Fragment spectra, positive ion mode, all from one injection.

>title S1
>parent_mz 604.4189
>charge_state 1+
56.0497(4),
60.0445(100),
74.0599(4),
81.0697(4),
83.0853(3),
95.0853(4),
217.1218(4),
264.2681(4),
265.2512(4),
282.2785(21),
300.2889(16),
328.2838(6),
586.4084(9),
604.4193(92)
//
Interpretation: Best ion formula, uncertain: C35H58NO7+. Observed at 445 s.
Annotated peaks: 56.0497 C3H6N+; 60.0445 C2H6NO+; 95.0853 C7H11+; 265.2512 C18H33O+; 282.2785 C18H36NO+; 300.2889 C18H38NO2+; 328.2838 C19H38NO3+; 586.4084 C35H56NO6+ (loss of H2O); 604.4193 C35H58NO7+ precursor

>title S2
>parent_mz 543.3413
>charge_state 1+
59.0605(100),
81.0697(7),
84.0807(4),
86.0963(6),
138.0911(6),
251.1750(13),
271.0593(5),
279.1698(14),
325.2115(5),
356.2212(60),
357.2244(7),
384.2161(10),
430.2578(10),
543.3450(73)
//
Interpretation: The ion is C31H47N2O6+. Another ion of the same compound would help confirm this. Observed at 458 s.
Annotated peaks: 59.0605 C2H7N2+; 81.0697 C6H9+; 84.0807 C5H10N+; 86.0963 C5H12N+; 138.0911 C8H12NO+; 251.1750 C14H23N2O2+; 271.0593 C15H11O5+; 279.1698 C15H23N2O3+; 325.2115 C17H29N2O4+; 356.2212 C22H30NO3+; 384.2161 C23H30NO4+; 430.2578 C25H36NO5+; 543.3450 C31H47N2O6+ precursor

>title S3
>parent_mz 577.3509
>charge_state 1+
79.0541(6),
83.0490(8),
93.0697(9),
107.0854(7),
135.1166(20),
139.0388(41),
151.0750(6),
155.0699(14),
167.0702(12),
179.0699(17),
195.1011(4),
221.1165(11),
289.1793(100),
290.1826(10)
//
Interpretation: The ion is C36H49O6+. Observed at 423 s.
Annotated peaks: 79.0541 C6H7+; 83.0490 C5H7O+; 93.0697 C7H9+; 107.0854 C8H11+; 135.1166 C10H15+; 139.0388 C7H7O3+; 151.0750 C9H11O2+; 155.0699 C8H11O3+; 167.0702 C9H11O3+; 179.0699 C10H11O3+; 195.1011 C11H15O3+; 221.1165 C13H17O3+; 289.1793 C18H25O3+

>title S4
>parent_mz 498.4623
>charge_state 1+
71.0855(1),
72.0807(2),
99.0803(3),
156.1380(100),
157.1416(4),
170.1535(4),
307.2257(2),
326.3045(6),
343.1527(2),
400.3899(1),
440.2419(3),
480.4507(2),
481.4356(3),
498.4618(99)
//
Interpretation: C29H60N3O3+; most likely C29H59N3O3 as [M+H]+. No structure assigned. Observed at 408 s.
Annotated peaks: 156.1380 C9H18NO+; 326.3045 C20H40NO2+; 498.4618 C29H60N3O3+ precursor

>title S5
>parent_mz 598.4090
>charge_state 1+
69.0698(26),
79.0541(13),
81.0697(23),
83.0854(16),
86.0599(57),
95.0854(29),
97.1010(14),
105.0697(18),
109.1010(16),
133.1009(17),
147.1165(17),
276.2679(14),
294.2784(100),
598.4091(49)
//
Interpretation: The ion is C36H56NO6+. Observed at 456 s.
Annotated peaks: 69.0698 C5H9+; 79.0541 C6H7+; 81.0697 C6H9+; 83.0854 C6H11+; 86.0599 C4H8NO+; 95.0854 C7H11+; 97.1010 C7H13+; 105.0697 C8H9+; 109.1010 C8H13+; 133.1009 C10H13+; 147.1165 C11H15+; 276.2679 C19H34N+; 294.2784 C19H36NO+; 598.4091 C36H56NO6+ precursor

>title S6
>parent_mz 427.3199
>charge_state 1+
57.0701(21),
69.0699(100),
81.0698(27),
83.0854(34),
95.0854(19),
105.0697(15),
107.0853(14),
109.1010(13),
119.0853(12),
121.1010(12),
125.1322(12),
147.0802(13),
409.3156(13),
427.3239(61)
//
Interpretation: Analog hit: enoxolone | CC1(C(=O)O)CCC2(C)CCC3(C)C(=CC(=O)C4C5(C)CCC(O)C(C)(C)C5CCC43C)C2C1 | [M+H-H2O]+ | delta -26.0157 | -C2H2. 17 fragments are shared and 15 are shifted. Ion formula C28H43O3+. Treat the relationship as a lead only. Observed at 440 s.
Annotated peaks: 57.0701 C4H9+; 69.0699 C5H9+; 81.0698 C6H9+; 83.0854 C6H11+; 95.0854 C7H11+; 105.0697 C8H9+; 107.0853 C8H11+; 109.1010 C8H13+; 119.0853 C9H11+; 121.1010 C9H13+; 427.3239 C28H43O3+ precursor

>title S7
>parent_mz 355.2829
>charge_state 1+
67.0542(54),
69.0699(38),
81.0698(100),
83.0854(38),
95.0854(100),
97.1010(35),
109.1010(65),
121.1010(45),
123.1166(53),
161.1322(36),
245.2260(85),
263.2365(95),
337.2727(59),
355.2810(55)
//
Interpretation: Tentative: MG 18:2 (C21H38O4, [M+H]+). Observed at 463 s.
Annotated peaks: 81.0698 C6H9+; 83.0854 C6H11+; 95.0854 C7H11+; 97.1010 C7H13+; 109.1010 C8H13+; 121.1010 C9H13+; 123.1166 C9H15+; 161.1322 C12H17+; 245.2260 C18H29+; 263.2365 C18H31O+ (loss of C3H8O3); 337.2727 C21H37O3+ (loss of H2O); 355.2810 C21H39O4+ precursor

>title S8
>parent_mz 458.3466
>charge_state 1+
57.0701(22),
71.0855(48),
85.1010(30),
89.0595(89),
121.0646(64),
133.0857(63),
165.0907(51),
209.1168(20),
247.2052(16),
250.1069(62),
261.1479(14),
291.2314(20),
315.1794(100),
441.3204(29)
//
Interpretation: The ion is C25H48NO6+. Likely class: Benzene and substituted derivatives. Observed at 427 s.
Annotated peaks: 57.0701 C4H9+; 71.0855 C5H11+; 85.1010 C6H13+; 121.0646 C8H9O+; 165.0907 C10H13O2+; 209.1168 C12H17O3+; 247.2052 C17H27O+; 315.1794 C16H27O6+; 441.3204 C25H45O6+ (loss of NH3)

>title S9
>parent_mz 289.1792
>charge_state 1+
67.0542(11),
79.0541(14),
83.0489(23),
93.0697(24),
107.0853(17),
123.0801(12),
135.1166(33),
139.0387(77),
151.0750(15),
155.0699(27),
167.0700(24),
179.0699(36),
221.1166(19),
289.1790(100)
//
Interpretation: The ion is C18H25O3+. Observed at 430 s.
Annotated peaks: 67.0542 C5H7+; 79.0541 C6H7+; 83.0489 C5H7O+; 93.0697 C7H9+; 107.0853 C8H11+; 123.0801 C8H11O+; 135.1166 C10H15+; 139.0387 C7H7O3+; 151.0750 C9H11O2+; 155.0699 C8H11O3+; 167.0700 C9H11O3+; 179.0699 C10H11O3+; 221.1166 C13H17O3+ (loss of C5H8); 289.1790 C18H25O3+ precursor

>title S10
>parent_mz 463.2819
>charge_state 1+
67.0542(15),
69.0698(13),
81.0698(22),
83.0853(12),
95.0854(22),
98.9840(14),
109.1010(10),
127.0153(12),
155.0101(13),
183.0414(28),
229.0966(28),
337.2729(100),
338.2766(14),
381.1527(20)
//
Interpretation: C23H44O7P+; most likely C23H43O7P as [M+H]+. No structure assigned. Likely class: Glycerophospholipids. Observed at 414 s.
Annotated peaks: 67.0542 C5H7+; 69.0698 C5H9+; 81.0698 C6H9+; 83.0853 C6H11+; 95.0854 C7H11+; 98.9840 H4O4P+; 109.1010 C8H13+; 127.0153 C2H8O4P+; 155.0101 C3H8O5P+; 183.0414 C5H12O5P+; 337.2729 C21H37O3+
Chance of each structure for C23H43O7P [M+H]+: CCCCCC=CCC=CCCCCCCCC(=O)OCC(O)COP(=O)(O)OCC (50%); CCCCCC=CCC=CCCCCCCCC(=O)OC(CO)COP(=O)(O)OCC (in silico) (3%); other (47%)

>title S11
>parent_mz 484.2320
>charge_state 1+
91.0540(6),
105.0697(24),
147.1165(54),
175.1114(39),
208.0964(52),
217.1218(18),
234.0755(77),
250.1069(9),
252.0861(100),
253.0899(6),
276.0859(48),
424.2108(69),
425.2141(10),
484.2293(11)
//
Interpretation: The ion is C27H34NO7+. Observed at 406 s.
Annotated peaks: 91.0540 C7H7+; 105.0697 C8H9+; 147.1165 C11H15+; 175.1114 C12H15O+; 208.0964 C11H14NO3+; 217.1218 C14H17O2+; 234.0755 C12H12NO4+; 250.1069 C13H16NO4+; 252.0861 C12H14NO5+; 276.0859 C14H14NO5+; 424.2108 C25H30NO5+ (loss of C2H4O2); 484.2293 C27H34NO7+ precursor

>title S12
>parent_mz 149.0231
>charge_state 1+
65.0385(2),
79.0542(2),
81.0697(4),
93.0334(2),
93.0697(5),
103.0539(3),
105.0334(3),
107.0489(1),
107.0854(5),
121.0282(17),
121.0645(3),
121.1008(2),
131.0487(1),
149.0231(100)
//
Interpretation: The ion is C8H5O3+. Observed at 417 s.
Annotated peaks: 65.0385 C5H5+ (loss of C3O3); 93.0334 C6H5O+ (loss of C2O2); 105.0334 C7H5O+ (loss of CO2); 121.0282 C7H5O2+ (loss of CO); 149.0231 C8H5O3+ precursor

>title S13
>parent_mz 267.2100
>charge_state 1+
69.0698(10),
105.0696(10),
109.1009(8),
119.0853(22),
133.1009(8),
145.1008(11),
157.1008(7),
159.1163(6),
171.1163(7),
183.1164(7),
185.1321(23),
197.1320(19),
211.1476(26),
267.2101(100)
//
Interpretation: The ion is C20H27+. Observed at 496 s.
Annotated peaks: 69.0698 C5H9+; 105.0696 C8H9+; 109.1009 C8H13+; 119.0853 C9H11+; 133.1009 C10H13+; 145.1008 C11H13+; 157.1008 C12H13+; 159.1163 C12H15+; 171.1163 C13H15+ (loss of C7H12); 183.1164 C14H15+ (loss of C6H12); 185.1321 C14H17+ (loss of C6H10); 197.1320 C15H17+ (loss of C5H10); 211.1476 C16H19+ (loss of C4H8); 267.2101 C20H27+ precursor

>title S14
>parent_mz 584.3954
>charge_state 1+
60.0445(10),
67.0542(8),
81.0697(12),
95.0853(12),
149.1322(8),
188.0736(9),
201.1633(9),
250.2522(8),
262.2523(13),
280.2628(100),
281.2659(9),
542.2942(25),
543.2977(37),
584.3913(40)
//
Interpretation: The ion is C35H54NO6+. Observed at 441 s.
Annotated peaks: 60.0445 C2H6NO+; 67.0542 C5H7+; 81.0697 C6H9+; 95.0853 C7H11+; 149.1322 C11H17+; 201.1633 C15H21+; 250.2522 C17H32N+; 262.2523 C18H32N+; 280.2628 C18H34NO+; 584.3913 C35H54NO6+ precursor

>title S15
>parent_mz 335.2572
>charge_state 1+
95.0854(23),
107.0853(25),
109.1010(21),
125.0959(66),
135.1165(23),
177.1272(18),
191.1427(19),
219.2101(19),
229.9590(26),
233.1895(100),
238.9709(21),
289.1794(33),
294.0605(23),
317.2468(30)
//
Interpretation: The ion is C21H35O3+. Observed at 421 s.
Annotated peaks: 95.0854 C7H11+; 107.0853 C8H11+; 109.1010 C8H13+; 125.0959 C8H13O+; 135.1165 C10H15+; 177.1272 C12H17O+; 191.1427 C13H19O+; 219.2101 C16H27+; 233.1895 C16H25O+; 317.2468 C21H33O2+ (loss of H2O)

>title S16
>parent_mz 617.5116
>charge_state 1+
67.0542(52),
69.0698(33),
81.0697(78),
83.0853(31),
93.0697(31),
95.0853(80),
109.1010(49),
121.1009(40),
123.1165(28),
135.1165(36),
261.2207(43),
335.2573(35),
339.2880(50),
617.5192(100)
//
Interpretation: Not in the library, but it fragments like DG 36:6 offset by +4.0313 = +H4. 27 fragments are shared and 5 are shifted. Ion C39H69O5+, neutral C39H68O5. The scaffold is a hypothesis. Observed at 531 s.
Annotated peaks: 67.0542 C5H7+; 69.0698 C5H9+; 81.0697 C6H9+; 83.0853 C6H11+; 93.0697 C7H9+; 95.0853 C7H11+; 109.1010 C8H13+; 121.1009 C9H13+; 123.1165 C9H15+; 135.1165 C10H15+; 261.2207 C18H29O+; 335.2573 C21H35O3+; 339.2880 C21H39O3+; 617.5192 C39H69O5+ precursor

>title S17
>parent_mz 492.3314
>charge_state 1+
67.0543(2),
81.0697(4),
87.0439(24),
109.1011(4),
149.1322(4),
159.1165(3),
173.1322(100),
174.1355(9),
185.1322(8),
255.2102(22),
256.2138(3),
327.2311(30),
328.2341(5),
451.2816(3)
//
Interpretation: C28H46NO6+; most likely C28H42O6 as [M+NH4]+. No structure assigned. Likely class: Prenol lipids. Observed at 473 s.
Annotated peaks: 81.0697 C6H9+; 87.0439 C4H7O2+; 149.1322 C11H17+; 173.1322 C13H17+; 185.1322 C14H17+; 255.2102 C19H27+; 327.2311 C22H31O2+
Chance of each structure for C28H42O6 [M+NH4]+: CC(=O)OCCOCCOCCOC(=O)C1(C)CCCC2(C)c3ccc(C(C)C)cc3CCC12 (in silico) (21%); other (79%)

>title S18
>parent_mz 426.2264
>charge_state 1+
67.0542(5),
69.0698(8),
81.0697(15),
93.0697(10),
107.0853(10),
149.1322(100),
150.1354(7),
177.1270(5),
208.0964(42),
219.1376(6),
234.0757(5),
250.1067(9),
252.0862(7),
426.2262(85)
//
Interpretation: The ion is C25H32NO5+. Observed at 456 s.
Annotated peaks: 67.0542 C5H7+; 69.0698 C5H9+; 81.0697 C6H9+; 93.0697 C7H9+; 107.0853 C8H11+; 149.1322 C11H17+; 177.1270 C12H17O+; 208.0964 C11H14NO3+; 219.1376 C14H19O2+; 234.0757 C12H12NO4+; 250.1067 C13H16NO4+; 252.0862 C12H14NO5+; 426.2262 C25H32NO5+ precursor

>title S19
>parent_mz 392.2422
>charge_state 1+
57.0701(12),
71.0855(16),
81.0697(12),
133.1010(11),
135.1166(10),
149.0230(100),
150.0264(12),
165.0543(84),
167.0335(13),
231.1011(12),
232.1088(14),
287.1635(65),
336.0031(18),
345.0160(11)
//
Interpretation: C22H34NO5+; most likely C22H30O5 as [M+NH4]+. No structure assigned. Observed at 403 s.
Annotated peaks: 57.0701 C4H9+; 71.0855 C5H11+; 81.0697 C6H9+; 133.1010 C10H13+; 135.1166 C10H15+; 149.0230 C8H5O3+; 165.0543 C9H9O3+; 167.0335 C8H7O4+; 231.1011 C14H15O3+; 232.1088 C14H16O3+•; 287.1635 C18H23O3+

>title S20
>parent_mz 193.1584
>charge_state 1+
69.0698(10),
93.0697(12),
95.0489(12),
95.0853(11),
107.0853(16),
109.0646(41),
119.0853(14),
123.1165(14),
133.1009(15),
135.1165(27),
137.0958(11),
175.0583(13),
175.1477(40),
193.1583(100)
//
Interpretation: The ion is C13H21O+. Observed at 496 s.
Annotated peaks: 69.0698 C5H9+; 93.0697 C7H9+; 95.0489 C6H7O+ (loss of C7H14); 95.0853 C7H11+ (loss of C6H10O); 107.0853 C8H11+ (loss of C5H10O); 109.0646 C7H9O+ (loss of C6H12); 119.0853 C9H11+ (loss of C4H10O); 123.1165 C9H15+ (loss of C4H6O); 133.1009 C10H13+ (loss of C3H8O); 135.1165 C10H15+ (loss of C3H6O); 137.0958 C9H13O+ (loss of C4H8); 175.1477 C13H19+ (loss of H2O); 193.1583 C13H21O+ precursor
Chance of each structure for C13H20O [M+H]+: Ionone, CC(=O)C=CC1C(C)=CCCC1(C)C (39%); pseudoionone, CC(=O)C=CC=C(C)CCC=C(C)C (10%); 7-methyl-4-propan-2-yl-1,3,3a,4,5,7a-hexahydroinden-2-one, CC1=CCC(C(C)C)C2CC(=O)CC12 (4%); other (47%)

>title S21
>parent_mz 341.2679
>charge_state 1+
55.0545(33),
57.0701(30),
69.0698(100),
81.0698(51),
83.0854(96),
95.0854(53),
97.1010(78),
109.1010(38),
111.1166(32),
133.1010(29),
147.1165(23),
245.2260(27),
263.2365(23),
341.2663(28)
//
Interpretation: The ion is C20H37O4+. Likely class: Fatty Acyls. Observed at 404 s.
Annotated peaks: 55.0545 C4H7+; 57.0701 C4H9+; 69.0698 C5H9+; 81.0698 C6H9+; 83.0854 C6H11+; 95.0854 C7H11+; 97.1010 C7H13+; 109.1010 C8H13+; 111.1166 C8H15+; 133.1010 C10H13+; 147.1165 C11H15+; 245.2260 C18H29+ (loss of C2H8O4); 263.2365 C18H31O+ (loss of C2H6O3); 341.2663 C20H37O4+ precursor

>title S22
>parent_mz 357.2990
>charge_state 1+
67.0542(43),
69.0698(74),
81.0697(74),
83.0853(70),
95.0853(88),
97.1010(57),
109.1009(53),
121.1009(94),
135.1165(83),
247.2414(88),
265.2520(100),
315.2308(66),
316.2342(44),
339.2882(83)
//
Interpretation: [M+H]+ of MG 18:1, C21H40O4. Observed at 480 s.
Annotated peaks: 67.0542 C5H7+; 69.0698 C5H9+; 81.0697 C6H9+; 83.0853 C6H11+; 95.0853 C7H11+; 97.1010 C7H13+; 109.1009 C8H13+; 121.1009 C9H13+; 135.1165 C10H15+; 247.2414 C18H31+; 265.2520 C18H33O+ (loss of C3H8O3); 339.2882 C21H39O3+ (loss of H2O)

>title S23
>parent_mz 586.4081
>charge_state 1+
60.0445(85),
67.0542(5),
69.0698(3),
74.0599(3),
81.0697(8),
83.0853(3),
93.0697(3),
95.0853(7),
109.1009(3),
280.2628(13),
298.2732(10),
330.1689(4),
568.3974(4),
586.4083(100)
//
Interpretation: The ion is C35H56NO6+. Observed at 517 s.
Annotated peaks: 60.0445 C2H6NO+; 67.0542 C5H7+; 81.0697 C6H9+; 95.0853 C7H11+; 280.2628 C18H34NO+; 298.2732 C18H36NO2+; 330.1689 C19H24NO4+; 568.3974 C35H54NO5+ (loss of H2O); 586.4083 C35H56NO6+ precursor

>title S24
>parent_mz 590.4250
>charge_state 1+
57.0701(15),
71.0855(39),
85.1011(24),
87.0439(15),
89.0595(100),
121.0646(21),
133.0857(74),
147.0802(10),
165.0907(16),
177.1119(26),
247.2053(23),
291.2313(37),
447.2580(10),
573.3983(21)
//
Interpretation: The ion is C31H60NO9+. Likely class: Phenol ethers. Observed at 425 s.
Annotated peaks: 57.0701 C4H9+; 71.0855 C5H11+; 85.1011 C6H13+; 87.0439 C4H7O2+; 121.0646 C8H9O+; 147.0802 C10H11O+; 165.0907 C10H13O2+; 247.2053 C17H27O+; 291.2313 C19H31O2+; 447.2580 C22H39O9+; 573.3983 C31H57O9+ (loss of NH3)

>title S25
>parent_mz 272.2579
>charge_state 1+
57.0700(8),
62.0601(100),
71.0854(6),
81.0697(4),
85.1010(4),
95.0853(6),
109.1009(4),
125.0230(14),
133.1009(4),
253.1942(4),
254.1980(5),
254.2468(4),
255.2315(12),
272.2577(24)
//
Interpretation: N-acylethanolamine; NAE 14:0; C16H33NO2; [M+H]+. Observed at 400 s.
Annotated peaks: 57.0700 C4H9+; 62.0601 C2H8NO+; 71.0854 C5H11+; 85.1010 C6H13+; 95.0853 C7H11+; 109.1009 C8H13+; 254.2468 C16H32NO+ (loss of H2O); 255.2315 C16H31O2+ (loss of NH3); 272.2577 C16H34NO2+ precursor

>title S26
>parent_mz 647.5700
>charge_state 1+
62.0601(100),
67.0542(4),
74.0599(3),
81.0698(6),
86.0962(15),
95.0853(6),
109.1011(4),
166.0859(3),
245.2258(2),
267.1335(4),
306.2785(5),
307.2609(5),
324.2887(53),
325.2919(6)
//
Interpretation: The ion is C40H75N2O4+. Observed at 430 s.
Annotated peaks: 62.0601 C2H8NO+; 81.0698 C6H9+; 86.0962 C5H12N+; 95.0853 C7H11+; 306.2785 C20H36NO+; 324.2887 C20H38NO2+

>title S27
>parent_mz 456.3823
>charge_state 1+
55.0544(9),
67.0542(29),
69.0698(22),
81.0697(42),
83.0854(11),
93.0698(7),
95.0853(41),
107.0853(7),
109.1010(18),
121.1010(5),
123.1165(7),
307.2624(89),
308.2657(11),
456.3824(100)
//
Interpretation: Best ion formula, uncertain: C30H50NO2+. Observed at 478 s.
Annotated peaks: 55.0544 C4H7+; 67.0542 C5H7+; 69.0698 C5H9+; 81.0697 C6H9+; 83.0854 C6H11+; 93.0698 C7H9+; 95.0853 C7H11+; 107.0853 C8H11+; 109.1010 C8H13+; 121.1010 C9H13+; 123.1165 C9H15+; 307.2624 C20H35O2+; 456.3824 C30H50NO2+ precursor

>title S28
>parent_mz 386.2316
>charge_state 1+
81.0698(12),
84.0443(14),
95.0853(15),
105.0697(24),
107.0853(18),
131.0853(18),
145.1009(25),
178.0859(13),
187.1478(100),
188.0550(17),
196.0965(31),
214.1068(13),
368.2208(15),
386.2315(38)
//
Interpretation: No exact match. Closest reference: Altersetin, CC=CC=CC1C=CC2CC(C)CCC2C1(C)C(O)=C1C(=O)C(C(C)O)N=C1O ([M+H]+ 400.2482), shifted by -14.0157 (-CH2). (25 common, 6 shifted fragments) Ion C23H32NO4+, neutral C23H31NO4. Probably one CH2 fewer (demethylated form or lower homolog); the site is not known. The link is tentative. Observed at 413 s.
Annotated peaks: 81.0698 C6H9+; 84.0443 C4H6NO+; 95.0853 C7H11+; 105.0697 C8H9+; 107.0853 C8H11+; 131.0853 C10H11+; 145.1009 C11H13+; 178.0859 C10H12NO2+; 187.1478 C14H19+; 196.0965 C10H14NO3+; 368.2208 C23H30NO3+ (loss of H2O); 386.2315 C23H32NO4+ precursor

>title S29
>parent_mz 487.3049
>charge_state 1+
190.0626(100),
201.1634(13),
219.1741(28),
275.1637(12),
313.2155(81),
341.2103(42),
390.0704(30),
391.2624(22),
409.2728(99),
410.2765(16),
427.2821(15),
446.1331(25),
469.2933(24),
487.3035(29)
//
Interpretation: The ion is C29H43O6+. Observed at 406 s.
Annotated peaks: 190.0626 C11H10O3+•; 201.1634 C15H21+; 219.1741 C15H23O+; 275.1637 C17H23O3+; 313.2155 C21H29O2+; 341.2103 C22H29O3+; 391.2624 C27H35O2+ (loss of C2H8O4); 409.2728 C27H37O3+ (loss of C2H6O3); 427.2821 C27H39O4+ (loss of C2H4O2); 469.2933 C29H41O5+ (loss of H2O); 487.3035 C29H43O6+ precursor

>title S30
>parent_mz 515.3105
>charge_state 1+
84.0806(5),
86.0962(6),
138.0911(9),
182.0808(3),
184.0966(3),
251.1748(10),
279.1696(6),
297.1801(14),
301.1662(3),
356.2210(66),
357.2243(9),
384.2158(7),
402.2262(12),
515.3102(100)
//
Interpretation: Best ion formula, uncertain: C29H43N2O6+. Likely class: Carboxylic acids and derivatives. Observed at 405 s.
Annotated peaks: 84.0806 C5H10N+; 86.0962 C5H12N+; 138.0911 C8H12NO+; 182.0808 C9H12NO3+; 184.0966 C9H14NO3+; 251.1748 C14H23N2O2+; 279.1696 C15H23N2O3+; 297.1801 C15H25N2O4+; 356.2210 C22H30NO3+; 384.2158 C23H30NO4+; 402.2262 C23H32NO5+; 515.3102 C29H43N2O6+ precursor

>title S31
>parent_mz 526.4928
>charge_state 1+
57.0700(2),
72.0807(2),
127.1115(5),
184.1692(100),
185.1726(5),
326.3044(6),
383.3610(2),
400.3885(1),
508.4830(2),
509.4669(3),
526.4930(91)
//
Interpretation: C31H64N3O3+; most likely C31H63N3O3 as [M+H]+. No structure assigned. Observed at 437 s.
Annotated peaks: 127.1115 C8H15O+; 184.1692 C11H22NO+; 326.3044 C20H40NO2+; 526.4930 C31H64N3O3+ precursor
Chance of each structure for C31H63N3O3 [M+H]+: CCCCCCCC(=O)NCCCNCCCCNC(=O)CCCCCCCCCCCCCCCO (in silico) (6%); CCCCCCCCCCCCCC(O)CC(=O)NCCCCNCCCNC(=O)CCCCCCC (in silico) (4%); other (90%)

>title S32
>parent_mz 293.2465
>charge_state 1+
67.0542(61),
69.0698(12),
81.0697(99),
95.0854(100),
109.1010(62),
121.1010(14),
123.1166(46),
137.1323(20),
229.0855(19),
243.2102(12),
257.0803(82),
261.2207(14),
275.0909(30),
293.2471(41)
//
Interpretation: The ion is C19H33O2+. Observed at 440 s.
Annotated peaks: 67.0542 C5H7+; 69.0698 C5H9+; 81.0697 C6H9+; 95.0854 C7H11+; 109.1010 C8H13+; 121.1010 C9H13+; 123.1166 C9H15+; 137.1323 C10H17+; 243.2102 C18H27+ (loss of CH6O2); 261.2207 C18H29O+ (loss of CH4O); 293.2471 C19H33O2+ precursor

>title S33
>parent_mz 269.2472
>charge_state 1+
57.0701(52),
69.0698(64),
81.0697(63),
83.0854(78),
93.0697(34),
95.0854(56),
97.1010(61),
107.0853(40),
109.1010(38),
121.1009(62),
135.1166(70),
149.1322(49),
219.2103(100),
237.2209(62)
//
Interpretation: The ion is C17H33O2+. Likely class: Fatty Acyls. Observed at 464 s.
Annotated peaks: 57.0701 C4H9+; 69.0698 C5H9+; 81.0697 C6H9+; 83.0854 C6H11+; 93.0697 C7H9+; 95.0854 C7H11+; 97.1010 C7H13+; 107.0853 C8H11+; 109.1010 C8H13+; 121.1009 C9H13+; 135.1166 C10H15+; 219.2103 C16H27+ (loss of CH6O2); 237.2209 C16H29O+ (loss of CH4O)
Chance of each structure for C17H34O3 [M+H-H2O]+: methyl 7-hydroxyhexadecanoate, CCCCCCCCCC(O)CCCCCC(=O)OC (7%); methyl 10-hydroxyhexadecanoate, CCCCCCC(O)CCCCCCCCC(=O)OC (7%); methyl 8-hydroxyhexadecanoate, CCCCCCCCC(O)CCCCCCC(=O)OC (6%); methyl 6-hydroxyhexadecanoate, CCCCCCCCCCC(O)CCCCC(=O)OC (5%); methyl 9-hydroxyhexadecanoate, CCCCCCCC(O)CCCCCCCC(=O)OC (3%); other (72%)

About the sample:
Organism: Alternaria
Acquired on: Q Exactive
Study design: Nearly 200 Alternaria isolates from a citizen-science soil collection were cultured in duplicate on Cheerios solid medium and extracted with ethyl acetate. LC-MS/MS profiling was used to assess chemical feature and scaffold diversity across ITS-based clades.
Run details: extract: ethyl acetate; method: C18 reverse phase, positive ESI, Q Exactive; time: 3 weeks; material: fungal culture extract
Dataset: Chemical and Genetic Fungal Diversity
